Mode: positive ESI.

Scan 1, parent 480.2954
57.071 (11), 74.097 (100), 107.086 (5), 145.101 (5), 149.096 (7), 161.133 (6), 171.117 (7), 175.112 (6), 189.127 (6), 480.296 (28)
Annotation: The ion is C26H42NO7+. (p = 0.99). Elutes at 270 s.

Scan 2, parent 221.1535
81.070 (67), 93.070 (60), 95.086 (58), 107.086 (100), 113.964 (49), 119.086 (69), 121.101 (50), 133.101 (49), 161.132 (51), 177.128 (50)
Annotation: Peaks explained: 119.086 C9H11+, 107.086 C8H11+, 93.070 C7H9+, 81.070 C6H9+. The ion is C14H21O2+. (p = 1.00). Elutes at 271 s.

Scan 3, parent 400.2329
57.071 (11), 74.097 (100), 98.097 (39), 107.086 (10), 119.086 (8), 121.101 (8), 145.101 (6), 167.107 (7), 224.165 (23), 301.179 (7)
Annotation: The ion is C20H34NO7+. (p = 1.00). Elutes at 271 s.

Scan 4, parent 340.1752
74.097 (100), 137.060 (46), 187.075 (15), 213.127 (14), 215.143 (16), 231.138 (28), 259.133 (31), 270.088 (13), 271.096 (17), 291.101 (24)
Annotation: The ion is C17H26NO6+. (p = 0.92). Elutes at 274 s.

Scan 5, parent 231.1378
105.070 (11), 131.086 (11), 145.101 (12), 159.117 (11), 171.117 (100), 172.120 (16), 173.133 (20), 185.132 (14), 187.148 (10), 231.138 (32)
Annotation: Main product ions: 185.132 C14H17+, 173.133 C13H17+, 171.117 C13H15+. The ion is C15H19O2+. (p = 1.00). Elutes at 275 s.

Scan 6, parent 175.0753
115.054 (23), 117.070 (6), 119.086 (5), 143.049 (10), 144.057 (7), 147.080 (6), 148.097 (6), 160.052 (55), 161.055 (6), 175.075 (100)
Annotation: The ion is C11H11O2+. (p = 1.00). Elutes at 275 s.

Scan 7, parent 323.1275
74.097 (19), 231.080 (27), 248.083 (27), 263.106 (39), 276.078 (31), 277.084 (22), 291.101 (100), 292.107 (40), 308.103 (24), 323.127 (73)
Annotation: Peaks explained: 291.101 C19H15O3+, 263.106 C18H15O2+, 231.080 C17H11O+. The ion is C20H19O4+. (p = 1.00). Elutes at 275 s.

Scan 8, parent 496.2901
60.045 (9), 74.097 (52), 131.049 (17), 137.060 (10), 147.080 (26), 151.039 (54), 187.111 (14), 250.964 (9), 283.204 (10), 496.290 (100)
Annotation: Ion formula probably C26H42NO8+. (p = 0.79). Elutes at 276 s.

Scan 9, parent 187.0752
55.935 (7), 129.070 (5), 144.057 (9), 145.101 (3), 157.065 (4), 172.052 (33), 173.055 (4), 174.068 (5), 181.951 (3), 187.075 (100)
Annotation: The ion is C12H11O2+. (p = 0.99). Elutes at 276 s.

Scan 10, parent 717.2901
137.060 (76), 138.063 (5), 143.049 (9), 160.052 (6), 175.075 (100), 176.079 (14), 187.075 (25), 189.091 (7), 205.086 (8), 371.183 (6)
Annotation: The ion is C40H45O12+. (p = 0.99). Elutes at 277 s.
Structure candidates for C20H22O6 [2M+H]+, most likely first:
  pinoresinol, COc1cc(C2OCC3C(c4ccc(O)c(OC)c4)OCC23)ccc1O: 30%
  COc1ccc(C2OCC3C(c4ccc(OC)c(O)c4)OCC23)cc1O: 4%
  not listed: 66%

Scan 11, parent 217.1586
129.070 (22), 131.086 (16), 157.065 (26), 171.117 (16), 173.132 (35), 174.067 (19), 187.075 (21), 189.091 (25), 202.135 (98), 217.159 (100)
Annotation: The ion is C15H21O+. (p = 1.00). Elutes at 278 s.

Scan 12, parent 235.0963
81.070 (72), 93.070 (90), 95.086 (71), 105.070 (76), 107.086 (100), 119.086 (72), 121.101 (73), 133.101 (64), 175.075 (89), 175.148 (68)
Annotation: The ion is C13H15O4+. (p = 0.98). Elutes at 278 s.

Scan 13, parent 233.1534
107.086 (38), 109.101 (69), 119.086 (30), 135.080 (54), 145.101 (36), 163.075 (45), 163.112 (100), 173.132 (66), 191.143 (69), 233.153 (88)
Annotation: The ion is C15H21O2+. Class: Prenol lipids. (p = 1.00). Elutes at 281 s.

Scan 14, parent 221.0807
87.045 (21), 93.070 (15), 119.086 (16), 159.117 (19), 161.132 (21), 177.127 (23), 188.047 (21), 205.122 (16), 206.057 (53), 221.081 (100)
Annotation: Ion C12H13O4+, likely [M+H]+ of C12H12O4; structure open. (p = 0.97). Elutes at 283 s.
Structure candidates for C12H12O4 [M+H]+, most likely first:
  7,8-dimethoxy-3-methylisochromen-1-one, COc1ccc2cc(C)oc(=O)c2c1OC: 10%
  not listed: 90%

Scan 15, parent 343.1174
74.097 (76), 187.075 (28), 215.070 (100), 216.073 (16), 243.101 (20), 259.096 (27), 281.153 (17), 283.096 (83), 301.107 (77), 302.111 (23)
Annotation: Main product ions: 301.107 C17H17O5+, 283.096 C17H15O4+, 259.096 C15H15O4+, 215.070 C13H11O3+, 187.075 C12H11O2+. The ion is C19H19O6+. (p = 0.93). Elutes at 284 s.

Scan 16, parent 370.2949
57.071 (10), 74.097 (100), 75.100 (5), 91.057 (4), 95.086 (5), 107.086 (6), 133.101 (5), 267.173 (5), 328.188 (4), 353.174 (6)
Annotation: The ion is C21H40NO4+. (p = 0.99). Elutes at 286 s.

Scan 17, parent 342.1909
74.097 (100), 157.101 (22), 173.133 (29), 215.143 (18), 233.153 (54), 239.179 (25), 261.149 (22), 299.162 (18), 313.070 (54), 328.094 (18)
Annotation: Main product ions: 261.149 C16H21O3+, 233.153 C15H21O2+, 173.133 C13H17+. The ion is C17H28NO6+. (p = 0.94). Elutes at 288 s.

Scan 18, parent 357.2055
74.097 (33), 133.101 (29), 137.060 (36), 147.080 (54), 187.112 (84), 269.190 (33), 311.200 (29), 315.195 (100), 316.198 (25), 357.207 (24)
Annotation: The ion is C22H29O4+. Class: Prenol lipids. (p = 0.96). Elutes at 290 s.

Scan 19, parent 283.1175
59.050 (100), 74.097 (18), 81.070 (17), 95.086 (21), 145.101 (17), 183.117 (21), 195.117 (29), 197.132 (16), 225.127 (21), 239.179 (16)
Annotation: The ion is C14H19O6+. (p = 0.96). Elutes at 291 s.
Structure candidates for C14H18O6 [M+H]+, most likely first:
  Bis(2-methoxyethyl) phthalate, COCCOC(=O)c1ccccc1C(=O)OCCOC: 7%
  CC1CCC2C(=O)C(=O)OC3OC4(C)CCC1C32OO4: 3%
  not listed: 90%

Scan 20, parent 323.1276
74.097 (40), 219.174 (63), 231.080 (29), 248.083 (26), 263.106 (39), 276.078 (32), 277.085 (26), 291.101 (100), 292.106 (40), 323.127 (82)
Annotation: Peaks explained: 291.101 C19H15O3+, 263.106 C18H15O2+. The ion is C20H19O4+. (p = 1.00). Elutes at 297 s.

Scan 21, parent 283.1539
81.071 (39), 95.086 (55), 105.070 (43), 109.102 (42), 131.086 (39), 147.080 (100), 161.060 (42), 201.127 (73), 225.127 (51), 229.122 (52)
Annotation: Ion C15H23O5+, likely [M+H]+ of C15H22O5; structure open. (p = 0.98). Elutes at 298 s.

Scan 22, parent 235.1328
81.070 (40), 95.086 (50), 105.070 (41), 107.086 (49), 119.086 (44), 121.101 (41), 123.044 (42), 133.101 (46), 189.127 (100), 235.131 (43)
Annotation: The ion is C14H19O3+. (p = 1.00). Elutes at 298 s.

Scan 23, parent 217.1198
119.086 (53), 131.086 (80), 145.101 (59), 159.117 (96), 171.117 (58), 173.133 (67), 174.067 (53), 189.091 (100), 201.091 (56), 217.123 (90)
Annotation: The ion is C14H17O2+. (p = 0.92). Elutes at 303 s.

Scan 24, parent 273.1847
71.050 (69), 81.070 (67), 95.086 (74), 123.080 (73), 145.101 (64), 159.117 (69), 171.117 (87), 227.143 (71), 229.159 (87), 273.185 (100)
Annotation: Peaks explained: 229.159 C16H21O+, 171.117 C13H15+, 123.080 C8H11O+, 95.086 C7H11+. The ion is C18H25O2+. (p = 0.98). Elutes at 305 s.

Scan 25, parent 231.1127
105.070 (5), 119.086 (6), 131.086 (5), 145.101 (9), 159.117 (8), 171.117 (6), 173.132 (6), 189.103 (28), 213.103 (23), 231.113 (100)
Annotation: Main product ions: 213.103 C13H13N2O+, 189.103 C11H13N2O+, 119.086 C9H11+. Ion C13H15N2O2+, likely [M+H]+ of C13H14N2O2; structure open. (p = 0.96). Elutes at 305 s.

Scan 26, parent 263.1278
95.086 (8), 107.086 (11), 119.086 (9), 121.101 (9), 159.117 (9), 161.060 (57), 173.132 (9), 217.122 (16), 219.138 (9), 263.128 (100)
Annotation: Fragments: 219.138 C14H19O2+, 217.122 C14H17O2+, 173.132 C13H17+, 161.060 C10H9O2+, 119.086 C9H11+, 107.086 C8H11+. Ion C15H19O4+, likely [M+H]+ of C15H18O4; structure open. (p = 0.93). Elutes at 307 s.

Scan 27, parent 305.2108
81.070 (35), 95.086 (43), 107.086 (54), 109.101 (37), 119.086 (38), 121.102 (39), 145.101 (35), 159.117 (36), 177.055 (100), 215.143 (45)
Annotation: Main product ions: 215.143 C15H19O+, 177.055 C10H9O3+, 119.086 C9H11+, 109.101 C8H13+, 107.086 C8H11+, 95.086 C7H11+. The ion is C19H29O3+. (p = 1.00). Elutes at 309 s.

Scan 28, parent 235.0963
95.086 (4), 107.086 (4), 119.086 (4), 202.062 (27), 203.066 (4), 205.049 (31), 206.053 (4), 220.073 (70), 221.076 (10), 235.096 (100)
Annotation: Main product ions: 205.049 C11H9O4+, 119.086 C9H11+. Ion C13H15O4+, likely [M+H]+ of C13H14O4; structure open. (p = 0.99). Elutes at 312 s.

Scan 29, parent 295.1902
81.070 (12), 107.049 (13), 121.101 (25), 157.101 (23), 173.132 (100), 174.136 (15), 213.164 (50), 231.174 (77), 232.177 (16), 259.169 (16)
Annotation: Ion C17H27O4+, likely [M+H]+ of C17H26O4; structure open. (p = 0.90). Elutes at 314 s.

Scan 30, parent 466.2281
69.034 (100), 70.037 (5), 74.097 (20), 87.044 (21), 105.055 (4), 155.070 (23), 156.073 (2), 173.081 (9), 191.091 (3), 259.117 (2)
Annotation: The ion is C20H36NO11+. Class: Carboxylic acids and derivatives. (p = 1.00). Elutes at 317 s.

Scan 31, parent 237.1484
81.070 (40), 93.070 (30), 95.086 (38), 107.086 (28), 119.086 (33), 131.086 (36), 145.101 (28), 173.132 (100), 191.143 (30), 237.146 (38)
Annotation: Fragments: 173.132 C13H17+, 95.086 C7H11+, 81.070 C6H9+. The ion is C14H21O3+. (p = 1.00). Elutes at 319 s.

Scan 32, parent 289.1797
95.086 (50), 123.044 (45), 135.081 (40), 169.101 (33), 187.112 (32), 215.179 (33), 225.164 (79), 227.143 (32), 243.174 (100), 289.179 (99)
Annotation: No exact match. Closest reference: 7-hydroxy-1,4a-dimethyl-9-oxo-7-propan-2-yl-2,3,4,4b,5,6,10,10a-octahydrophenanthrene-1-carboxylic acid, CC(C)C1(O)C=C2C(=O)CC3C(C)(C(=O)O)CCCC3(C)C2CC1 ([M+H-H2O]+ 317.2111), shifted by -28.0313 (-C2H4). That gives C18H25O3+. The scaffold is a hypothesis. Elutes at 319 s.

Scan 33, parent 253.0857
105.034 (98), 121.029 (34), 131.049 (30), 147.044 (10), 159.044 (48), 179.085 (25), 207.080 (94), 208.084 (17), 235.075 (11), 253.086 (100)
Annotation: The ion is C16H13O3+. (p = 1.00). Elutes at 319 s.

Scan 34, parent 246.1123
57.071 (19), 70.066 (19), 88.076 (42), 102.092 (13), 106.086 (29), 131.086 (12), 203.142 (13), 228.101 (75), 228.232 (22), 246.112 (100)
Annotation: Fragment formulas: 228.101 C14H14NO2+, 88.076 C4H10NO+, 70.066 C4H8N+, 57.071 C4H9+. The ion is C14H16NO3+. (p = 0.98). Elutes at 321 s.

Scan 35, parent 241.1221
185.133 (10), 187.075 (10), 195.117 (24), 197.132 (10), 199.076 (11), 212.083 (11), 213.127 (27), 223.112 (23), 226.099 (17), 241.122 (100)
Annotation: The ion is C16H17O2+. (p = 1.00). Elutes at 324 s.

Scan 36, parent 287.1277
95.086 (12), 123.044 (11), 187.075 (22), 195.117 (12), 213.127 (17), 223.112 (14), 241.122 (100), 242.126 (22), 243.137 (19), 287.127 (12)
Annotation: Assigned ions: 241.122 C16H17O2+, 213.127 C15H17O+, 187.075 C12H11O2+. Ion C17H19O4+, likely [M+H]+ of C17H18O4; structure open. (p = 0.82). Elutes at 324 s.

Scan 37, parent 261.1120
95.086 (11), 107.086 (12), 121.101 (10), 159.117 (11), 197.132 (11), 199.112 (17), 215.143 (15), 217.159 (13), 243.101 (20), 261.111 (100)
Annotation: The ion is C15H17O4+. (p = 0.98). Elutes at 325 s.

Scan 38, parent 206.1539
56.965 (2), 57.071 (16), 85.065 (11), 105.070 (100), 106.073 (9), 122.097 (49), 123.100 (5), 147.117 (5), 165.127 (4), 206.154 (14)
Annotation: Ion C13H20NO+, likely [M+H]+ of C13H19NO; structure open. (p = 0.96). Elutes at 326 s.
Structure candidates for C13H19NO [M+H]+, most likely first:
  N-(2-phenylethyl)pentanamide, CCCCC(=O)NCCc1ccccc1: 19%
  3-methyl-n-(2-phenylethyl)butanamide, CC(C)CC(=O)NCCc1ccccc1: 19%
  2-Methylbutyric acid 2-phenylethylamide, CCC(C)C(=O)NCCc1ccccc1: 3%
  not listed: 59%

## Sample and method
Source given for the study: environmental samples
MS platform: Q Exactive HF
Preparation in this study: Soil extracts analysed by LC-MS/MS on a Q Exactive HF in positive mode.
Setting: forest
Material: forest soil
Method: positive mode LC-MS/MS, Q Exactive HF
Dataset: Tuebingen Forest Soil Meta-Metabolome
